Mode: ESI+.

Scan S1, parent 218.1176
218.1176 100 precursor
212.9519 3
194.9433 21
190.1228 52 C12H16NO+ loss of CO
175.1118 21 C12H15O+ loss of HNCO
157.1011 30 C12H13+ loss of CH3NO2
145.1014 9 C11H13+ loss of C2H3NO2
131.0856 9 C10H11+ loss of C3H5NO2
129.0699 6 C10H9+ loss of C3H7NO2
120.0811 22 C8H10N+ loss of C5H6O2
119.0494 5 C8H7O+ loss of C5H9NO
106.0652 4 C7H8N+ loss of C6H8O2
105.0702 32 C8H9+ loss of C5H7NO2
105.0338 8 C7H5O+ loss of C6H11NO
91.0547 62 C7H7+ loss of C6H9NO2
83.0494 4 C5H7O+ loss of C8H9NO
69.0341 29 C4H5O+ loss of C9H11NO
58.0657 2 C3H8N+ loss of C10H8O2
Annotation: Ion formula C13H16NO2+; adduct and structure open. tR 7.9 min.
Chance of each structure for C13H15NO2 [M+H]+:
  0.37 Fenimide, CCC1C(=O)NC(=O)C1(C)c1ccccc1
  0.22 Glutethimide, CCC1(c2ccccc2)CCC(=O)NC1=O
  0.05 CC1(C)C(=O)NC(=O)C1(C)c1ccccc1 (in silico)
  0.05 3-ethyl-4-phenylpiperidine-2,6-dione, CCC1C(=O)NC(=O)CC1c1ccccc1
  0.31 other

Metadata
Species: Oscillatoria acuminata PCC 6304
Instrument: Q Exactive HF
Material: culture supernatant
Extract: solid phase extraction
Setting: shaking flask culture
Title: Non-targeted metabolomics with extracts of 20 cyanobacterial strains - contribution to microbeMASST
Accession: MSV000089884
